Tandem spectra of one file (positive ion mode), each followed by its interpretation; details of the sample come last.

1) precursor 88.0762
58.066|29 [C3H8N+ (CH2O lost)] 60.045|29 [C2H6NO+ (C2H4 lost)] 60.082|9 70.066|306 [C4H8N+ (H2O lost)] 71.013|12 71.050|11 71.061|11 71.069|59 88.076|1000 [C4H10NO+ (precursor)]
Interpretation: Ion C4H10NO+, likely [M+H]+ of C4H9NO; structure open. Retention time: 10.5 min.

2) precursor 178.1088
58.066|234 [C3H8N+ (C5H4N4 lost)] 68.050|212 [C4H6N+ (C4H6N4 lost)] 69.045|131 [C3H5N2+ (C5H7N3 lost)] 88.022|257 91.055|268 95.061|444 [C5H7N2+ (C3H5N3 lost)] 96.056|244 [C4H6N3+ (C4H6N2 lost)] 109.076|166 [C6H9N2+ (C2H3N3 lost)] 110.072|638 [C5H8N3+ (C3H4N2 lost)] 112.087|143 [C5H10N3+ (C3H2N2 lost)] 119.049|486 120.056|124 [C6H6N3+ (C2H6N2 lost)] 135.067|151 [C6H7N4+ (C2H5N lost)] 136.075|137 [C6H8N4+•] 136.087|921 [C7H10N3+ (CH2N2 lost)] 137.082|862 [C6H9N4+ (C2H3N lost)] 161.082|268 [C8H9N4+ (NH3 lost)] 178.109|1000 [C8H12N5+ (precursor)]
Interpretation: The ion is C8H12N5+. Retention time: 10.7 min.

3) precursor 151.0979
56.050|30 67.030|38 68.050|121 [C4H6N+ (C3H5N3 lost)] 69.045|153 [C3H5N2+ (C4H6N2 lost)] 81.045|50 [C4H5N2+ (C3H6N2 lost)] 82.066|55 [C5H8N+ (C2H3N3 lost)] 83.061|114 [C4H7N2+ (C3H4N2 lost)] 84.056|54 [C3H6N3+ (C4H5N lost)] 89.060|48 93.045|61 [C5H5N2+ (C2H6N2 lost)] 96.056|39 109.076|130 [C6H9N2+ (CH2N2 lost)] 110.072|660 [C5H8N3+ (C2H3N lost)] 111.079|1000 121.064|30 124.087|181 [C6H10N3+ (HCN lost)] 134.071|169 [C7H8N3+ (NH3 lost)] 151.098|934 [C7H11N4+ (precursor)]
Interpretation: The ion is C7H11N4+. Retention time: 10.7 min.

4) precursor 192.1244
59.061|104 [C2H7N2+ (C7H7N3 lost)] 68.050|104 [C4H6N+ (C5H8N4 lost)] 108.056|143 [C5H6N3+ (C4H8N2 lost)] 109.076|171 [C6H9N2+ (C3H5N3 lost)] 110.071|387 [C5H8N3+ (C4H6N2 lost)] 111.079|162 112.087|170 [C5H10N3+ (C4H4N2 lost)] 124.087|104 [C6H10N3+ (C3H4N2 lost)] 125.082|212 [C5H9N4+ (C4H5N lost)] 126.066|159 133.076|167 [C8H9N2+ (CH5N3 lost)] 134.071|149 [C7H8N3+ (C2H6N2 lost)] 149.082|354 [C7H9N4+ (C2H5N lost)] 150.102|205 [C8H12N3+ (CH2N2 lost)] 151.098|335 [C7H11N4+ (C2H3N lost)] 152.106|113 [C7H12N4+•] 175.098|247 [C9H11N4+ (NH3 lost)] 192.124|1000 [C9H14N5+ (precursor)]
Interpretation: The ion is C9H14N5+. Retention time: 10.5 min.

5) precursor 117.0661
56.050|54 [C3H6N+ (CH3NO2 lost)] 58.029|64 [C2H4NO+ (C2H5NO lost)] 58.066|115 [C3H8N+ (CHNO2 lost)] 59.061|679 [C2H7N2+ (C2H2O2 lost)] 60.045|220 [C2H6NO+ (C2H3NO lost)] 71.061|63 [C3H7N2+ (CH2O2 lost)] 72.045|468 [C3H6NO+ (CH3NO lost)] 72.081|82 73.077|75 [C3H9N2+ (CO2 lost)] 75.056|1000 [C2H7N2O+ (C2H2O lost)] 76.040|190 [C2H6NO2+ (C2H3N lost)] 78.011|63 81.045|293 [C4H5N2+ (2 H2O lost)] 82.053|237 85.040|357 [C3H5N2O+ (CH4O lost)] 100.040|115 [C4H6NO2+ (NH3 lost)] 100.076|191 117.067|231 [C4H9N2O2+ (precursor)]
Interpretation: Ion C4H9N2O2+, likely [M+H]+ of C4H8N2O2; structure open. Retention time: 10.9 min.
Ranked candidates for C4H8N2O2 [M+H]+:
- 0.14 CC(=O)NNC(C)=O
- 0.04 N-Acetylglycinamide, CC(=O)NCC(N)=O
- 0.82 not listed

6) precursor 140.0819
56.050|43 [C3H6N+ (C3H4N2O lost)] 57.045|82 [C2H5N2+ (C4H5NO lost)] 57.936|111 58.029|238 [C2H4NO+ (C4H6N2 lost)] 58.066|27 71.061|72 [C3H7N2+ (C3H3NO lost)] 81.045|38 82.066|34 95.061|52 [C5H7N2+ (CH3NO lost)] 97.076|33 98.072|1000 [C4H8N3+ (C2H2O lost)] 98.962|34 99.056|228 [C4H7N2O+ (C2H3N lost)] 99.092|33 116.972|286 122.071|539 [C6H8N3+ (H2O lost)] 123.092|42 140.082|520 [C6H10N3O+ (precursor)]
Interpretation: Ion C6H10N3O+, likely [M+H]+ of C6H9N3O; structure open. Retention time: 10.9 min.

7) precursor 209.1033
59.050|260 [C3H7O+ (C6H6N4O lost)] 81.070|228 [C6H9+ (C3H4N4O2 lost)] 83.061|389 [C4H7N2+ (C5H6N2O2 lost)] 95.061|282 [C5H7N2+ (C4H6N2O2 lost)] 95.086|249 [C7H11+ (C2H2N4O2 lost)] 97.076|349 [C5H9N2+ (C4H4N2O2 lost)] 107.086|224 110.071|251 [C5H8N3+ (C4H5NO2 lost)] 111.056|254 [C5H7N2O+ (C4H6N2O lost)] 117.960|899 122.071|479 [C6H8N3+ (C3H5NO2 lost)] 123.079|326 [C6H9N3+•] 136.087|266 [C7H10N3+ (C2H3NO2 lost)] 150.102|244 [C8H12N3+ (CHNO2 lost)] 158.986|309 163.098|1000 [C8H11N4+ (CH2O2 lost)] 164.082|402 [C8H10N3O+ (CH3NO lost)] 209.103|503 [C9H13N4O2+ (precursor)]
Interpretation: The ion is C9H13N4O2+. Retention time: 10.5 min.
Ranked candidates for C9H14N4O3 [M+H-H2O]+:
- 0.22 Carnosine, NCCC(=O)NC(Cc1cnc[nH]1)C(=O)O
- 0.78 not listed

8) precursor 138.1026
56.050|358 [C3H6N+ (C4H6N2 lost)] 68.050|34 [C4H6N+ (C3H6N2 lost)] 69.045|44 [C3H5N2+ (C4H7N lost)] 70.066|67 [C4H8N+ (C3H4N2 lost)] 80.050|69 [C5H6N+ (C2H6N2 lost)] 81.045|33 [C4H5N2+ (C3H7N lost)] 82.066|28 [C5H8N+ (C2H4N2 lost)] 83.061|57 [C4H7N2+ (C3H5N lost)] 94.065|43 [C6H8N+ (CH4N2 lost)] 95.061|75 [C5H7N2+ (C2H5N lost)] 96.056|70 [C4H6N3+ (C3H6 lost)] 96.081|32 [C6H10N+ (CH2N2 lost)] 97.040|50 97.076|208 [C5H9N2+ (C2H3N lost)] 110.072|34 [C5H8N3+ (C2H4 lost)] 111.092|38 [C6H11N2+ (HCN lost)] 121.076|161 [C7H9N2+ (NH3 lost)] 138.102|1000 [C7H12N3+ (precursor)]
Interpretation: The ion is C7H12N3+. Retention time: 10.9 min.

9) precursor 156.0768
56.050|66 [C3H6N+ (C3H4N2O2 lost)] 58.066|151 [C3H8N+ (C3H2N2O2 lost)] 69.045|490 [C3H5N2+ (C3H5NO2 lost)] 70.066|65 [C4H8N+ (C2H2N2O2 lost)] 72.081|83 [C4H10N+ (C2N2O2 lost)] 85.040|66 [C3H5N2O+ (C3H5NO lost)] 97.076|110 [C5H9N2+ (CHNO2 lost)] 98.048|350 98.097|218 110.072|1000 [C5H8N3+ (CH2O2 lost)] 111.092|97 112.087|60 [C5H10N3+ (CO2 lost)] 113.108|55 114.066|102 [C4H8N3O+ (C2H2O lost)] 139.074|269 [C6H9N3O+•] 139.122|63 141.053|47 156.077|355 [C6H10N3O2+ (precursor)]
Interpretation: Ion C6H10N3O2+, likely [M+H]+ of C6H9N3O2; structure open. Retention time: 10.5 min.
Ranked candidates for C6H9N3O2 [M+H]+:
- 0.13 histidine, NC(Cc1c[nH]cn1)C(=O)O
- 0.07 3-(1-Pyrazolyl)-alanine, NC(Cn1cccn1)C(=O)O
- 0.07 2-(pyrazol-1-ylamino)propanoic acid, CC(Nn1cccn1)C(=O)O
- 0.73 not listed

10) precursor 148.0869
64.928|33 66.034|162 [C4H4N+ (C4H6N2 lost)] 80.050|48 [C5H6N+ (C3H4N2 lost)] 107.061|460 [C6H7N2+ (C2H3N lost)] 108.069|37 121.076|68 [C7H9N2+ (HCN lost)] 123.964|30 124.968|28 125.071|18 148.087|1000 [C8H10N3+ (precursor)]
Interpretation: The ion is C8H10N3+. Retention time: 10.9 min.

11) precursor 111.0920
56.050|9 68.050|25 [C4H6N+ (C2H5N lost)] 69.045|13 [C3H5N2+ (C3H6 lost)] 70.066|301 [C4H8N+ (C2H3N lost)] 71.074|10 82.066|7 83.061|19 [C4H7N2+ (C2H4 lost)] 84.081|12 88.005|108 94.066|33 [C6H8N+ (NH3 lost)] 96.056|7 96.069|13 97.010|57 111.092|1000 [C6H11N2+ (precursor)]
Interpretation: The ion is C6H11N2+. Retention time: 10.8 min.

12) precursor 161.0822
54.035|21 66.034|46 [C4H4N+ (C4H5N3 lost)] 67.030|37 68.050|77 [C4H6N+ (C4H3N3 lost)] 79.030|217 [C4H3N2+ (C4H6N2 lost)] 81.045|37 93.045|254 [C5H5N2+ (C3H4N2 lost)] 95.061|21 107.061|52 [C6H7N2+ (C2H2N2 lost)] 119.060|20 120.056|976 [C6H6N3+ (C2H3N lost)] 121.064|504 [C6H7N3+•] 134.071|190 [C7H8N3+ (HCN lost)] 138.066|161 144.055|22 161.082|1000 [C8H9N4+ (precursor)]
Interpretation: The ion is C8H9N4+. Retention time: 10.8 min.

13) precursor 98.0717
54.035|56 [C3H4N+ (CH4N2 lost)] 55.055|7 56.050|35 [C3H6N+ (CH2N2 lost)] 57.022|5 57.045|133 [C2H5N2+ (C2H3N lost)] 57.054|17 70.066|26 71.061|42 [C3H7N2+ (HCN lost)] 71.069|14 81.045|212 [C4H5N2+ (NH3 lost)] 81.070|6 98.072|1000 [C4H8N3+ (precursor)]
Interpretation: The ion is C4H8N3+. Retention time: 10.8 min.

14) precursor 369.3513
67.055|210 [C5H7+] 69.070|193 [C5H9+] 81.070|446 [C6H9+] 83.086|166 [C6H11+] 93.070|183 [C7H9+] 95.086|414 [C7H11+] 105.070|218 [C8H9+] 107.086|183 [C8H11+] 109.101|346 [C8H13+] 119.086|170 [C9H11+] 121.101|137 [C9H13+] 123.117|119 [C9H15+] 133.101|167 [C10H13+] 135.117|268 [C10H15+] 147.117|459 [C11H15+] 161.132|367 [C12H17+] 175.148|139 [C13H19+ (C14H26 lost)] 369.351|1000 [C27H45+ (precursor)]
Interpretation: The ion is C27H45+. Retention time: 10.5 min.

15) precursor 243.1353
67.055|77 [C5H7+ (C7H8N6 lost)] 68.050|39 81.045|39 81.070|44 [C6H9+ (C6H6N6 lost)] 93.045|44 [C5H5N2+ (C7H10N4 lost)] 120.055|158 [C6H6N3+ (C6H9N3 lost)] 121.063|35 122.071|40 134.071|75 [C7H8N3+ (C5H7N3 lost)] 161.082|1000 [C8H9N4+ (C4H6N2 lost)] 161.133|35 175.098|42 [C9H11N4+ (C3H4N2 lost)] 178.960|39 179.093|203 201.112|41 202.109|667 [C10H12N5+ (C2H3N lost)] 220.119|545 243.137|750 [C12H15N6+ (precursor)]
Interpretation: The ion is C12H15N6+. Another ion of the same compound would help confirm this. Retention time: 10.4 min.

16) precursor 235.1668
57.071|288 [C4H9+ (C7H10N6 lost)] 70.065|52 [C4H8N+ (C7H11N5 lost)] 85.076|56 [C4H9N2+ (C7H10N4 lost)] 95.086|62 [C7H11+ (C4H8N6 lost)] 97.077|54 [C5H9N2+ (C6H10N4 lost)] 109.076|73 [C6H9N2+ (C5H10N4 lost)] 110.072|84 [C5H8N3+ (C6H11N3 lost)] 111.092|57 [C6H11N2+ (C5H8N4 lost)] 112.087|189 [C5H10N3+ (C6H9N3 lost)] 119.086|52 124.087|183 [C6H10N3+ (C5H9N3 lost)] 138.103|64 [C7H12N3+ (C4H7N3 lost)] 151.098|91 [C7H11N4+ (C4H8N2 lost)] 165.114|56 [C8H13N4+ (C3H6N2 lost)] 179.107|229 192.125|83 [C9H14N5+ (C2H5N lost)] 218.140|67 [C11H16N5+ (NH3 lost)] 235.169|1000 [C11H19N6+ (precursor)]
Interpretation: The ion is C11H19N6+. Another ion of the same compound would help confirm this. Retention time: 10.6 min.

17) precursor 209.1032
57.071|228 [C4H9+ (C5H4N4O2 lost)] 59.050|235 [C3H7O+ (C6H6N4O lost)] 69.070|138 [C5H9+ (C4H4N4O2 lost)] 81.070|235 [C6H9+ (C3H4N4O2 lost)] 83.061|226 [C4H7N2+ (C5H6N2O2 lost)] 93.070|199 [C7H9+ (C2H4N4O2 lost)] 95.086|268 [C7H11+ (C2H2N4O2 lost)] 97.076|353 [C5H9N2+ (C4H4N2O2 lost)] 117.960|734 122.072|537 [C6H8N3+ (C3H5NO2 lost)] 123.079|255 [C6H9N3+•] 124.087|219 [C6H10N3+ (C3H3NO2 lost)] 139.087|133 [C7H11N2O+ (C2H2N2O lost)] 150.103|324 [C8H12N3+ (CHNO2 lost)] 158.986|321 163.098|1000 [C8H11N4+ (CH2O2 lost)] 164.082|304 [C8H10N3O+ (CH3NO lost)] 209.103|457 [C9H13N4O2+ (precursor)]
Interpretation: The ion is C9H13N4O2+. Retention time: 10.9 min.
Ranked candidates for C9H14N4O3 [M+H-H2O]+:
- 0.22 Carnosine, NCCC(=O)NC(Cc1cnc[nH]1)C(=O)O
- 0.78 not listed

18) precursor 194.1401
58.066|197 [C3H8N+ (C6H8N4 lost)] 59.061|220 [C2H7N2+ (C7H9N3 lost)] 70.066|248 [C4H8N+ (C5H8N4 lost)] 83.061|336 [C4H7N2+ (C5H9N3 lost)] 85.076|202 [C4H9N2+ (C5H7N3 lost)] 95.061|230 [C5H7N2+ (C4H9N3 lost)] 96.081|281 [C6H10N+ (C3H6N4 lost)] 109.076|215 [C6H9N2+ (C3H7N3 lost)] 110.072|587 [C5H8N3+ (C4H8N2 lost)] 111.092|352 [C6H11N2+ (C3H5N3 lost)] 112.087|506 [C5H10N3+ (C4H6N2 lost)] 135.044|389 136.087|822 [C7H10N3+ (C2H6N2 lost)] 151.098|351 [C7H11N4+ (C2H5N lost)] 152.118|262 [C8H14N3+ (CH2N2 lost)] 153.113|472 [C7H13N4+ (C2H3N lost)] 177.113|459 194.140|1000 [C9H16N5+ (precursor)]
Interpretation: Tentative composition C9H16N5+. Retention time: 10.4 min.

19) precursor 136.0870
54.035|65 [C3H4N+ (C4H6N2 lost)] 68.050|133 [C4H6N+ (C3H4N2 lost)] 69.894|15 81.045|16 [C4H5N2+ (C3H5N lost)] 83.061|24 [C4H7N2+ (C3H3N lost)] 91.055|29 93.045|24 [C5H5N2+ (C2H5N lost)] 95.061|263 [C5H7N2+ (C2H3N lost)] 96.069|270 107.061|19 [C6H7N2+ (CH3N lost)] 107.073|15 108.056|30 [C5H6N3+ (C2H4 lost)] 108.081|16 109.011|17 109.076|410 [C6H9N2+ (HCN lost)] 119.061|42 [C7H7N2+ (NH3 lost)] 121.089|22 136.087|1000 [C7H10N3+ (precursor)]
Interpretation: The ion is C7H10N3+. Retention time: 10.9 min.

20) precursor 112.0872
54.035|17 [C3H4N+ (C2H6N2 lost)] 58.066|7 [C3H8N+ (C2H2N2 lost)] 68.050|30 [C4H6N+ (CH4N2 lost)] 69.045|7 [C3H5N2+ (C2H5N lost)] 70.066|153 [C4H8N+ (CH2N2 lost)] 71.061|109 [C3H7N2+ (C2H3N lost)] 71.069|20 83.061|7 [C4H7N2+ (CH3N lost)] 84.056|6 85.077|66 [C4H9N2+ (HCN lost)] 89.002|69 95.061|81 [C5H7N2+ (NH3 lost)] 97.064|15 98.008|34 112.087|1000 [C5H10N3+ (precursor)]
Interpretation: The ion is C5H10N3+. Likely class: Azoles. Retention time: 10.7 min.

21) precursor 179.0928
56.014|354 [C2H2NO+ (C6H9N3 lost)] 68.050|125 [C4H6N+ (C4H5N3O lost)] 69.045|65 [C3H5N2+ (C5H6N2O lost)] 83.061|42 [C4H7N2+ (C4H4N2O lost)] 95.061|316 [C5H7N2+ (C3H4N2O lost)] 96.056|74 [C4H6N3+ (C4H5NO lost)] 97.040|190 [C4H5N2O+ (C4H6N2 lost)] 97.076|56 [C5H9N2+ (C3H2N2O lost)] 110.071|98 [C5H8N3+ (C3H3NO lost)] 120.056|83 [C6H6N3+ (C2H5NO lost)] 121.076|42 [C7H9N2+ (CH2N2O lost)] 124.087|45 [C6H10N3+ (C2HNO lost)] 136.087|59 [C7H10N3+ (HNCO lost)] 137.082|1000 [C6H9N4+ (C2H2O lost)] 138.066|47 [C6H8N3O+ (C2H3N lost)] 138.103|76 162.102|57 179.093|367 [C8H11N4O+ (precursor)]
Interpretation: The ion is C8H11N4O+. Retention time: 10.5 min.

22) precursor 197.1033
57.071|187 [C4H9+ (C4H4N4O2 lost)] 59.061|108 [C2H7N2+ (C6H6N2O2 lost)] 67.055|119 [C5H7+ (C3H6N4O2 lost)] 69.070|108 [C5H9+ (C3H4N4O2 lost)] 81.070|192 [C6H9+ (C2H4N4O2 lost)] 95.061|118 [C5H7N2+ (C3H6N2O2 lost)] 95.086|167 96.056|129 [C4H6N3+ (C4H7NO2 lost)] 110.072|458 [C5H8N3+ (C3H5NO2 lost)] 111.092|115 [C6H11N2+ (C2H2N2O2 lost)] 112.087|128 [C5H10N3+ (C3H3NO2 lost)] 113.082|1000 [C4H9N4+ (C4H4O2 lost)] 124.087|114 [C6H10N3+ (C2H3NO2 lost)] 137.082|542 [C6H9N4+ (C2H4O2 lost)] 151.098|560 [C7H11N4+ (CH2O2 lost)] 155.093|678 [C6H11N4O+ (C2H2O lost)] 179.093|593 [C8H11N4O+ (H2O lost)] 197.103|482 [C8H13N4O2+ (precursor)]
Interpretation: Tentative composition C8H13N4O2+. Retention time: 10.5 min.

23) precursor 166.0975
67.030|24 83.061|86 [C4H7N2+ (C4H5NO lost)] 84.045|65 [C4H6NO+ (C4H6N2 lost)] 107.061|83 [C6H7N2+ (C2H5NO lost)] 123.092|31 124.087|1000 [C6H10N3+ (C2H2O lost)] 125.071|53 [C6H9N2O+ (C2H3N lost)] 125.082|129 142.967|40 148.087|51 [C8H10N3+ (H2O lost)] 149.082|32 166.097|422 [C8H12N3O+ (precursor)]
Interpretation: Ion C8H12N3O+, likely [M+H]+ of C8H11N3O; structure open. Retention time: 10.6 min.
Ranked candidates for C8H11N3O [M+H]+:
- 0.09 N-(2,5-dimethylpyrimidin-4-yl)acetamide, CC(=O)Nc1nc(C)ncc1C (in silico)
- 0.04 CC(=O)Nc1cnc(C)nc1C (in silico)
- 0.04 CC(=O)Nc1nc(C)cnc1C (in silico)
- 0.83 not listed

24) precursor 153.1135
59.061|77 [C2H7N2+ (C5H6N2 lost)] 68.050|127 [C4H6N+ (C3H7N3 lost)] 69.045|54 [C3H5N2+ (C4H8N2 lost)] 70.066|226 [C4H8N+ (C3H5N3 lost)] 71.061|146 [C3H7N2+ (C4H6N2 lost)] 85.076|179 [C4H9N2+ (C3H4N2 lost)] 89.002|95 95.061|296 [C5H7N2+ (C2H6N2 lost)] 98.008|48 109.076|88 [C6H9N2+ (CH4N2 lost)] 110.072|316 [C5H8N3+ (C2H5N lost)] 111.079|217 111.092|239 [C6H11N2+ (CH2N2 lost)] 112.018|153 112.087|1000 [C5H10N3+ (C2H3N lost)] 126.103|42 [C6H12N3+ (HCN lost)] 136.087|408 [C7H10N3+ (NH3 lost)] 153.113|798 [C7H13N4+ (precursor)]
Interpretation: The ion is C7H13N4+. Retention time: 10.8 min.

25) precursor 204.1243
68.050|71 [C4H6N+ (C6H8N4 lost)] 81.045|147 [C4H5N2+ (C6H9N3 lost)] 83.061|79 [C4H7N2+ (C6H7N3 lost)] 95.061|175 [C5H7N2+ (C5H7N3 lost)] 110.071|85 [C5H8N3+ (C5H6N2 lost)] 120.056|91 [C6H6N3+ (C4H8N2 lost)] 121.076|68 [C7H9N2+ (C3H5N3 lost)] 122.071|366 [C6H8N3+ (C4H6N2 lost)] 124.087|124 [C6H10N3+ (C4H4N2 lost)] 136.087|103 [C7H10N3+ (C3H4N2 lost)] 146.071|77 [C8H8N3+ (C2H6N2 lost)] 161.082|122 [C8H9N4+ (C2H5N lost)] 162.103|134 [C9H12N3+ (CH2N2 lost)] 163.098|354 [C8H11N4+ (C2H3N lost)] 164.105|92 [C8H12N4+•] 177.114|78 187.098|175 [C10H11N4+ (NH3 lost)] 204.124|1000 [C10H14N5+ (precursor)]
Interpretation: The ion is C10H14N5+. Retention time: 10.7 min.

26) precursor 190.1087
67.030|790 [C3H3N2+ (C6H9N3 lost)] 80.050|285 [C5H6N+ (C4H6N4 lost)] 81.045|130 [C4H5N2+ (C5H7N3 lost)] 95.061|81 [C5H7N2+ (C4H5N3 lost)] 107.061|151 [C6H7N2+ (C3H5N3 lost)] 108.056|248 [C5H6N3+ (C4H6N2 lost)] 108.064|80 110.071|177 [C5H8N3+ (C4H4N2 lost)] 121.966|85 122.071|224 [C6H8N3+ (C3H4N2 lost)] 124.087|92 [C6H10N3+ (C3H2N2 lost)] 148.074|86 148.087|235 [C8H10N3+ (CH2N2 lost)] 149.082|975 [C7H9N4+ (C2H3N lost)] 150.090|222 [C7H10N4+•] 163.098|171 [C8H11N4+ (HCN lost)] 173.082|198 [C9H9N4+ (NH3 lost)] 190.109|1000 [C9H12N5+ (precursor)]
Interpretation: The ion is C9H12N5+. Retention time: 10.6 min.

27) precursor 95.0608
54.035|646 [C3H4N+ (C2H3N lost)] 66.034|19 67.030|21 67.055|25 68.050|197 [C4H6N+ (HCN lost)] 78.034|32 [C5H4N+ (NH3 lost)] 95.061|1000 [C5H7N2+ (precursor)]
Interpretation: The ion is C5H7N2+. Retention time: 10.5 min.

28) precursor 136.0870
54.035|64 [C3H4N+ (C4H6N2 lost)] 68.050|129 [C4H6N+ (C3H4N2 lost)] 81.045|17 [C4H5N2+ (C3H5N lost)] 82.066|16 [C5H8N+ (C2H2N2 lost)] 83.061|18 [C4H7N2+ (C3H3N lost)] 91.055|30 93.045|23 [C5H5N2+ (C2H5N lost)] 95.061|254 [C5H7N2+ (C2H3N lost)] 96.069|256 107.061|20 [C6H7N2+ (CH3N lost)] 107.073|15 108.056|27 [C5H6N3+ (C2H4 lost)] 109.011|28 109.076|384 [C6H9N2+ (HCN lost)] 119.061|47 [C7H7N2+ (NH3 lost)] 121.063|14 121.089|16 136.087|1000 [C7H10N3+ (precursor)]
Interpretation: The ion is C7H10N3+. Retention time: 10.5 min.

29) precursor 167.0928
56.051|23 59.062|31 82.066|22 83.061|21 85.076|22 109.076|71 [C6H9N2+ (CH2N2O lost)] 110.084|21 111.092|21 124.087|41 [C6H10N3+ (HNCO lost)] 125.082|1000 [C5H9N4+ (C2H2O lost)] 126.103|27 150.102|75 167.092|106 [C7H11N4O+ (precursor)]
Interpretation: Ion C7H11N4O+, likely [M+H]+ of C7H10N4O; structure open. Likely class: Organonitrogen compounds. Retention time: 10.5 min.
Ranked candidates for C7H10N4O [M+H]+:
- 0.06 CC(=O)Nc1nc(C)nc(C)n1 (in silico)
- 0.05 CC(=O)Nc1nnc(C)c(C)n1 (in silico)
- 0.04 N-[6-(methylamino)pyrimidin-4-yl]acetamide, CNc1cc(NC(C)=O)ncn1
- 0.85 not listed

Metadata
Instrument: Q Exactive
Preparation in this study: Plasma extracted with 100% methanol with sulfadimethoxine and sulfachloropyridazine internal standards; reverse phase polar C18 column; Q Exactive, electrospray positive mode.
Run details: method: polar C18, positive mode, Q Exactive; run type: pooled QC
Title: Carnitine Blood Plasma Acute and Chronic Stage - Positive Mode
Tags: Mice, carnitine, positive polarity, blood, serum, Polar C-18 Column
